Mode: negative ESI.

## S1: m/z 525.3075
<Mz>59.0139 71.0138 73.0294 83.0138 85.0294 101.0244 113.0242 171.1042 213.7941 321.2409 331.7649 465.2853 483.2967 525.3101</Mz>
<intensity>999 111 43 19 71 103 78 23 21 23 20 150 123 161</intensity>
<ion>"C2H3O2-" "C3H3O2-" "C3H5O2-" "" "C4H5O2-" "C4H5O3-" "C5H5O3-" "" "" "" "" "C26H41O7-" "C26H43O8-" "C28H45O9- (precursor)"</ion>
-> Ion formula C28H45O9-; adduct and structure open. Confidence 1.00. Energy setting: 27.5.

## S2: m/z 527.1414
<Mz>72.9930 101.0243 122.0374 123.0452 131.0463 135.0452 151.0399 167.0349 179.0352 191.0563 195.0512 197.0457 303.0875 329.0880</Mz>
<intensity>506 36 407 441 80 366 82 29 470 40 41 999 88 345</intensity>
<ion>"C2HO3-" "" "C7H6O2-•" "C7H7O2-" "" "C8H7O2-" "C8H7O3-" "" "C9H7O4-" "C7H11O6-" "C6H11O7-" "C9H9O5-" "C16H15O6-" "C14H17O9-"</ion>
-> Best ion formula, uncertain: C23H27O14-. Confidence 0.81. Energy setting: 27.5.

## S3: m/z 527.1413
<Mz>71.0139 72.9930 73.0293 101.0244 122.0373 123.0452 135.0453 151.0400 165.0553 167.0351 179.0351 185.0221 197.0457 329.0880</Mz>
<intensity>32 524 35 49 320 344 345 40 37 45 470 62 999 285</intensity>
<ion>"" "C2HO3-" "" "C4H5O3-" "C7H6O2-•" "C7H7O2-" "C8H7O2-" "C8H7O3-" "" "C8H7O4-" "C9H7O4-" "" "C9H9O5-" "C14H17O9-"</ion>
-> Best ion formula, uncertain: C23H27O14-. Confidence 0.81. Energy setting: 27.5.

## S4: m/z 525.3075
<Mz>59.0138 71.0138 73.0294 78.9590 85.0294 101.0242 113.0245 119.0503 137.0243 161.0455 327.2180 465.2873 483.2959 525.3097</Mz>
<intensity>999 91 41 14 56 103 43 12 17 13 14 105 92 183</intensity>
<ion>"C2H3O2-" "C3H3O2-" "C3H5O2-" "" "C4H5O2-" "C4H5O3-" "C5H5O3-" "" "" "" "" "C26H41O7-" "C26H43O8-" "C28H45O9- (precursor)"</ion>
-> Ion formula C28H45O9-; adduct and structure open. Confidence 1.00. Energy setting: 27.5.

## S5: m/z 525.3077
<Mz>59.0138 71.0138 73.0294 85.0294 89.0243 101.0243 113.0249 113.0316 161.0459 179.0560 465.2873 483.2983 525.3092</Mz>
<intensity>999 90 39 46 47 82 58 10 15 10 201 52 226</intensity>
<ion>"C2H3O2-" "C3H3O2-" "" "C4H5O2-" "C3H5O3-" "C4H5O3-" "C5H5O3-" "" "" "" "C26H41O7-" "C26H43O8-" "C28H45O9- (precursor)"</ion>
-> Ion formula C28H45O9-; adduct and structure open. Confidence 1.00. Energy setting: 27.5.

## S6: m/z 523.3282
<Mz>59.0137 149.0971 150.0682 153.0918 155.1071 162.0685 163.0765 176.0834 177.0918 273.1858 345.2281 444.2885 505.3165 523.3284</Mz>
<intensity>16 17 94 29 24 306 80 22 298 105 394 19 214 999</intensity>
<ion>"C2H3O2-" "C10H13O-" "C9H10O2-•" "C9H13O2-" "C9H15O2-" "C10H10O2-•" "C10H11O2-" "" "C11H13O2-" "C18H25O2-" "C18H33O6-" "" "C29H45O7-" "C29H47O8- (precursor)"</ion>
-> Best ion formula, uncertain: C29H47O8-. Confidence 0.79. Energy setting: 27.5.

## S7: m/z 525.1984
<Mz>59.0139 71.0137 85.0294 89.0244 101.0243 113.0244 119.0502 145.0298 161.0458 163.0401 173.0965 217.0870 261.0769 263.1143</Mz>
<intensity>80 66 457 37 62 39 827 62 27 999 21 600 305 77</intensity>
<ion>"C2H3O2-" "C3H3O2-" "C4H5O2-" "" "C4H5O3-" "" "C8H7O-" "C9H5O2-" "" "C9H7O3-" "" "C13H13O3-" "C14H13O5-" "C11H19O7-"</ion>
-> Likely formula C25H34O12 ([M-H]-, ion C25H33O12-). Confidence 0.97. Energy setting: 27.5.

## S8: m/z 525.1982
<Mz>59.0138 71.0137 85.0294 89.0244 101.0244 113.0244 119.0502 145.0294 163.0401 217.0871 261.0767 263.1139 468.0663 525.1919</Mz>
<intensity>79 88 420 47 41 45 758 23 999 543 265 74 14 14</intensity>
<ion>"C2H3O2-" "C3H3O2-" "C4H5O2-" "C3H5O3-" "C4H5O3-" "C5H5O3-" "C8H7O-" "" "C9H7O3-" "C13H13O3-" "C14H13O5-" "C11H19O7-" "" "C25H33O12- (precursor)"</ion>
-> Likely formula C25H34O12 ([M-H]-, ion C25H33O12-). Confidence 0.97. Energy setting: 27.5.

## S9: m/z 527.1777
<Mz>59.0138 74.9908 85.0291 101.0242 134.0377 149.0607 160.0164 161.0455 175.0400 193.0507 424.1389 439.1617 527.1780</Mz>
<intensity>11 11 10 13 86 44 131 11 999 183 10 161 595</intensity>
<ion>"" "" "" "" "" "C9H9O2-" "" "" "C10H7O3-" "C10H9O4-" "" "C21H27O10-" "C24H31O13- (precursor)"</ion>
-> Likely formula C24H32O13 ([M-H]-, ion C24H31O13-). Confidence 0.74. Energy setting: 27.5.

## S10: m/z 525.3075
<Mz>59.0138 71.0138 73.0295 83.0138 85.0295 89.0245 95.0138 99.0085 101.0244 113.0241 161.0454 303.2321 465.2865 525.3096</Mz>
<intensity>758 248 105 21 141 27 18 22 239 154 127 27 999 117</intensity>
<ion>"C2H3O2-" "C3H3O2-" "C3H5O2-" "" "C4H5O2-" "" "" "" "C4H5O3-" "C5H5O3-" "C6H9O5-" "" "C26H41O7-" "C28H45O9- (precursor)"</ion>
-> Ion formula C28H45O9-; adduct and structure open. Confidence 1.00. Energy setting: 27.5.

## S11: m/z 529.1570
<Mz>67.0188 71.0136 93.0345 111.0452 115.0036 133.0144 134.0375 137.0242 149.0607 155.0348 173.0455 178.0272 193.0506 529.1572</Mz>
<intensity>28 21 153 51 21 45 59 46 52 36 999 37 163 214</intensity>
<ion>"" "" "C6H5O-" "C6H7O2-" "" "C4H5O5-" "" "C7H5O3-" "C9H9O2-" "" "C7H9O5-" "" "C10H9O4-" "C23H29O14- (precursor)"</ion>
-> Likely formula C23H30O14 ([M-H]-, ion C23H29O14-). Confidence 1.00. Energy setting: 27.5.
Structure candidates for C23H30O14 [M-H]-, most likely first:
13% COc1cc(C=CC(=O)OC2C(O)CC(O)(C(=O)O)CC2O)ccc1OC1OC(CO)C(O)C(O)C1O (in silico)
7% COc1cc(C=CC(=O)OC2CC(O)(C(=O)O)CC(O)C2O)ccc1OC1OC(CO)C(O)C(O)C1O
80% other

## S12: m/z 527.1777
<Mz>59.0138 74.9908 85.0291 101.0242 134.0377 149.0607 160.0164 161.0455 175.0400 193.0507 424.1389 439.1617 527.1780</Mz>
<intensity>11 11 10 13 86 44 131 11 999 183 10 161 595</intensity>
<ion>"" "" "" "" "" "C9H9O2-" "" "" "C10H7O3-" "C10H9O4-" "" "C21H27O10-" "C24H31O13- (precursor)"</ion>
-> Likely formula C24H32O13 ([M-H]-, ion C24H31O13-). Confidence 0.74. Energy setting: 27.5.

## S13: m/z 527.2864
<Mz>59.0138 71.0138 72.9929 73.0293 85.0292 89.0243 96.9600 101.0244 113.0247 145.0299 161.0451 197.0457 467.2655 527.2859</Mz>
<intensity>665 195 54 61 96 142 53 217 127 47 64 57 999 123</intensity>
<ion>"C2H3O2-" "C3H3O2-" "C2HO3-" "C3H5O2-" "C4H5O2-" "C3H5O3-" "" "C4H5O3-" "C5H5O3-" "C9H5O2-" "C6H9O5-" "C9H9O5-" "C25H39O8-" "C27H43O10- (precursor)"</ion>
-> Ion formula C27H43O10-; adduct and structure open. Confidence 0.95. Energy setting: 27.5.

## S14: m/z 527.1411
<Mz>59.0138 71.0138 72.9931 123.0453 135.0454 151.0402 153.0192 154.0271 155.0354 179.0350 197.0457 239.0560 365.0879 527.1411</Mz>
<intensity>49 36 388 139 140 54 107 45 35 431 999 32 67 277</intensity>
<ion>"C2H3O2-" "" "C2HO3-" "C7H7O2-" "C8H7O2-" "C8H7O3-" "C7H5O4-" "" "" "C9H7O4-" "C9H9O5-" "" "C17H17O9-" "C23H27O14- (precursor)"</ion>
-> Likely formula C23H28O14 ([M-H]-, ion C23H27O14-). Confidence 0.74. Energy setting: 27.5.

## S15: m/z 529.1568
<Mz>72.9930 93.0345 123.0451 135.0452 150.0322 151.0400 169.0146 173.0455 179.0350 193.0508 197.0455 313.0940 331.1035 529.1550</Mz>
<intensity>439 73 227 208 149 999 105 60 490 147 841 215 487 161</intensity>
<ion>"C2HO3-" "C6H5O-" "C7H7O2-" "C8H7O2-" "C8H6O3-•" "C8H7O3-" "C7H5O5-" "C7H9O5-" "C9H7O4-" "C10H9O4-" "C9H9O5-" "C14H17O8-" "C14H19O9-" "C23H29O14- (precursor)"</ion>
-> Ion formula C23H29O14-; adduct and structure open. Confidence 0.91. Energy setting: 27.5.

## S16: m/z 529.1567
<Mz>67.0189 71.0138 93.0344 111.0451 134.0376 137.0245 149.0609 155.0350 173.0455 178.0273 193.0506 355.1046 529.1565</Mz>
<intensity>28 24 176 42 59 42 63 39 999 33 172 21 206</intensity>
<ion>"" "" "C6H5O-" "C6H7O2-" "" "C7H5O3-" "C9H9O2-" "" "C7H9O5-" "" "C10H9O4-" "" "C23H29O14- (precursor)"</ion>
-> Likely formula C23H30O14 ([M-H]-, ion C23H29O14-). Confidence 1.00. Energy setting: 27.5.
Structure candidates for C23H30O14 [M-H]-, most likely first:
13% COc1cc(C=CC(=O)OC2C(O)CC(O)(C(=O)O)CC2O)ccc1OC1OC(CO)C(O)C(O)C1O (in silico)
7% COc1cc(C=CC(=O)OC2CC(O)(C(=O)O)CC(O)C2O)ccc1OC1OC(CO)C(O)C(O)C1O
80% other

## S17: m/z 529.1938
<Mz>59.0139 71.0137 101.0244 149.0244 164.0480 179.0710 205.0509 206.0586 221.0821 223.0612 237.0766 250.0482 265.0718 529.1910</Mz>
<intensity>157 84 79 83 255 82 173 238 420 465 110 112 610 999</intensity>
<ion>"C2H3O2-" "C3H3O2-" "C4H5O3-" "C8H5O3-" "C9H8O3-•" "C10H11O3-" "C11H9O4-" "C11H10O4-•" "C12H13O4-" "C11H11O5-" "C12H13O5-" "C12H10O6-•" "C13H13O6-" "C24H33O13- (precursor)"</ion>
-> Likely formula C24H34O13 ([M-H]-, ion C24H33O13-). Confidence 0.98. Energy setting: 27.5.

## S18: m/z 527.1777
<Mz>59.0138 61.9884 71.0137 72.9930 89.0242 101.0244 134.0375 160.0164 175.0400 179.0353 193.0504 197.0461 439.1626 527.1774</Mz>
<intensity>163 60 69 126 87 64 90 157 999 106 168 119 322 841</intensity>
<ion>"C2H3O2-" "" "C3H3O2-" "C2HO3-" "C3H5O3-" "C4H5O3-" "" "" "C10H7O3-" "C9H7O4-" "C10H9O4-" "C9H9O5-" "C21H27O10-" "C24H31O13- (precursor)"</ion>
-> Likely formula C24H32O13 ([M-H]-, ion C24H31O13-). Confidence 0.71. Energy setting: 27.5.

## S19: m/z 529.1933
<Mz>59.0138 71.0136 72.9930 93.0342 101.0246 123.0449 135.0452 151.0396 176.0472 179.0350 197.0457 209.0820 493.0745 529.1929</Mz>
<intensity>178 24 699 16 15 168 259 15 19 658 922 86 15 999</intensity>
<ion>"C2H3O2-" "" "C2HO3-" "" "" "C7H7O2-" "C8H7O2-" "" "" "C9H7O4-" "C9H9O5-" "C11H13O4-" "" "C24H33O13- (precursor)"</ion>
-> Ion formula C24H33O13-; adduct and structure open. Confidence 0.97. Energy setting: 27.5.

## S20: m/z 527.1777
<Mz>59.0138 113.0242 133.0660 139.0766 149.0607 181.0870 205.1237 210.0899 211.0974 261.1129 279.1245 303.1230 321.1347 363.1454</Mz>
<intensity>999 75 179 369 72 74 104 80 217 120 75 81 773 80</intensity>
<ion>"C2H3O2-" "C5H5O3-" "C9H9O-" "C8H11O2-" "C9H9O2-" "C10H13O3-" "C13H17O2-" "" "C11H15O4-" "C15H17O4-" "C15H19O5-" "C17H19O5-" "C17H21O6-" "C19H23O7-"</ion>
-> Best ion formula, uncertain: C24H31O13-. Confidence 0.77. Energy setting: 27.5.

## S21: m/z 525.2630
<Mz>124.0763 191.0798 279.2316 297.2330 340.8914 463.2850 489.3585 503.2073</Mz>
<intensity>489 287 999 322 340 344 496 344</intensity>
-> Unknown. Energy setting: 27.5.

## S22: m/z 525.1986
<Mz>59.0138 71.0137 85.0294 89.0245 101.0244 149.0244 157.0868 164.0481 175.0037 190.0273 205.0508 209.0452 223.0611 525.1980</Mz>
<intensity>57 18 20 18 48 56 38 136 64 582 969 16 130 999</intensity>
<ion>"C2H3O2-" "" "" "" "C4H5O3-" "C8H5O3-" "" "C9H8O3-•" "" "C10H6O4-•" "C11H9O4-" "" "C11H11O5-" "C25H33O12- (precursor)"</ion>
-> Likely formula C25H34O12 ([M-H]-, ion C25H33O12-). Confidence 0.99. Energy setting: 27.5.

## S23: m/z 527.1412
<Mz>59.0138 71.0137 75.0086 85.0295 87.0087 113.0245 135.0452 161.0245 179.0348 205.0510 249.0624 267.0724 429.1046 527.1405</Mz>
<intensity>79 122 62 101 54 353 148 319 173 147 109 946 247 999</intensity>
<ion>"C2H3O2-" "C3H3O2-" "C2H3O3-" "C4H5O2-" "C3H3O3-" "C5H5O3-" "C8H7O2-" "C9H5O3-" "C9H7O4-" "C11H9O4-" "C9H13O8-" "C9H15O9-" "C18H21O12-" "C23H27O14- (precursor)"</ion>
-> Likely formula C23H28O14 ([M-H]-, ion C23H27O14-). Confidence 0.98. Energy setting: 27.5.

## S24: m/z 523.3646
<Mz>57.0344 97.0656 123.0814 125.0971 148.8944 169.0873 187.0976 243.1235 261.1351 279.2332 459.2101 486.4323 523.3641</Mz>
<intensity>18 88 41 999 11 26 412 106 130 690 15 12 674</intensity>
<ion>"" "C6H9O-" "C8H11O-" "C8H13O-" "" "" "C9H15O4-" "C12H19O5-" "C12H21O6-" "C18H31O2-" "" "" "C30H51O7- (precursor)"</ion>
-> Ion formula C30H51O7-; adduct and structure open. Likely class: Glycerolipids. Confidence 0.99. Energy setting: 27.5.

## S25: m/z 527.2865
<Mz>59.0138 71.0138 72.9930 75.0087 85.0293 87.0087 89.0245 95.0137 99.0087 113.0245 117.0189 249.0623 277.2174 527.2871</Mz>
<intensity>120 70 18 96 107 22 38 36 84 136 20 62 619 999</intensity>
<ion>"C2H3O2-" "C3H3O2-" "" "C2H3O3-" "C4H5O2-" "" "C3H5O3-" "C5H3O2-" "C4H3O3-" "C5H5O3-" "" "C9H13O8-" "C18H29O2-" "C27H43O10- (precursor)"</ion>
-> Ion formula C27H43O10-; adduct and structure open. Confidence 0.99. Energy setting: 27.5.

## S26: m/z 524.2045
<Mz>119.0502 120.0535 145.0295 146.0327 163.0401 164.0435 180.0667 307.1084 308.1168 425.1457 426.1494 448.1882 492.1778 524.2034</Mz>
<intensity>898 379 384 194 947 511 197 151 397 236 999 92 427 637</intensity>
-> Unknown. Energy setting: 27.5.

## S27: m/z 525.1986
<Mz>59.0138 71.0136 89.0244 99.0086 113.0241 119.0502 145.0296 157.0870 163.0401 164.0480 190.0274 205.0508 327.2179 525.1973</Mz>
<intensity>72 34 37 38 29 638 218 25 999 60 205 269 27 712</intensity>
<ion>"C2H3O2-" "" "" "" "" "C8H7O-" "C9H5O2-" "" "C9H7O3-" "" "C10H6O4-•" "C11H9O4-" "" "C25H33O12- (precursor)"</ion>
-> Likely formula C25H34O12 ([M-H]-, ion C25H33O12-). Confidence 0.95. Energy setting: 27.5.

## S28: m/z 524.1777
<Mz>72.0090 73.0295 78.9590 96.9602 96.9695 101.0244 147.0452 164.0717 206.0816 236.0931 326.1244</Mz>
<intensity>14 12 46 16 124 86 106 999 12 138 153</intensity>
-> Not annotated. Energy setting: 27.5.

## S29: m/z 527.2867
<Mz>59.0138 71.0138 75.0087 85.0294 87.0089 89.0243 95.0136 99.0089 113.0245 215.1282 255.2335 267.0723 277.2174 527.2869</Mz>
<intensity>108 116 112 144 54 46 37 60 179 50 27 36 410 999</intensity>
<ion>"C2H3O2-" "C3H3O2-" "C2H3O3-" "C4H5O2-" "C3H3O3-" "C3H5O3-" "C5H3O2-" "C4H3O3-" "C5H5O3-" "C11H19O4-" "C16H31O2-" "C9H15O9-" "C18H29O2-" "C27H43O10- (precursor)"</ion>
-> Ion formula C27H43O10-; adduct and structure open. Confidence 0.99. Energy setting: 27.5.

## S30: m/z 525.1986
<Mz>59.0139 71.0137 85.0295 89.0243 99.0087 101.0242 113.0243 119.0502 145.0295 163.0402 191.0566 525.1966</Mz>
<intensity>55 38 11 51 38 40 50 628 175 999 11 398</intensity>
<ion>"C2H3O2-" "" "" "C3H5O3-" "" "C4H5O3-" "C5H5O3-" "C8H7O-" "C9H5O2-" "C9H7O3-" "" "C25H33O12- (precursor)"</ion>
-> Likely formula C25H34O12 ([M-H]-, ion C25H33O12-). Confidence 0.99. Energy setting: 27.5.

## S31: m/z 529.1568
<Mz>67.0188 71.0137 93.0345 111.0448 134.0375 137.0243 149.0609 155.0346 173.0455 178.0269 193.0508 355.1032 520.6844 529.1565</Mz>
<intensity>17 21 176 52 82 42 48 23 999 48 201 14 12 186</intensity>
<ion>"" "" "C6H5O-" "C6H7O2-" "" "C7H5O3-" "C9H9O2-" "" "C7H9O5-" "" "C10H9O4-" "" "" "C23H29O14- (precursor)"</ion>
-> Likely formula C23H30O14 ([M-H]-, ion C23H29O14-). Confidence 1.00. Energy setting: 27.5.
Structure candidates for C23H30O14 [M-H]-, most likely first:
13% COc1cc(C=CC(=O)OC2C(O)CC(O)(C(=O)O)CC2O)ccc1OC1OC(CO)C(O)C(O)C1O (in silico)
7% COc1cc(C=CC(=O)OC2CC(O)(C(=O)O)CC(O)C2O)ccc1OC1OC(CO)C(O)C(O)C1O
80% other

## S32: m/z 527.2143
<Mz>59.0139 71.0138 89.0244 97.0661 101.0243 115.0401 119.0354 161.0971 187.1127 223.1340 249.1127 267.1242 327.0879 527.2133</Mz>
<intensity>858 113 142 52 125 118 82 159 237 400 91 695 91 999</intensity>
<ion>"C2H3O2-" "C3H3O2-" "C3H5O3-" "C6H9O-" "C4H5O3-" "C5H7O3-" "C4H7O4-" "C11H13O-" "C13H15O-" "C13H19O3-" "C14H17O4-" "C14H19O5-" "" "C25H35O12- (precursor)"</ion>
-> Ion formula C25H35O12-; adduct and structure open. Confidence 0.91. Energy setting: 27.5.

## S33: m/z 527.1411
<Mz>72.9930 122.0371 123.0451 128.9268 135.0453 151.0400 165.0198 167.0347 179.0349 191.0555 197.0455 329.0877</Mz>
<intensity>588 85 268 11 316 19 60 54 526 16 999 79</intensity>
<ion>"C2HO3-" "" "C7H7O2-" "" "C8H7O2-" "" "C8H5O4-" "C8H7O4-" "C9H7O4-" "" "C9H9O5-" "C14H17O9-"</ion>
-> Likely formula C23H28O14 ([M-H]-, ion C23H27O14-). Confidence 0.75. Energy setting: 27.5.

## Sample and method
Study organism: Coptis chinensis
Instrument: Q Exactive
Study: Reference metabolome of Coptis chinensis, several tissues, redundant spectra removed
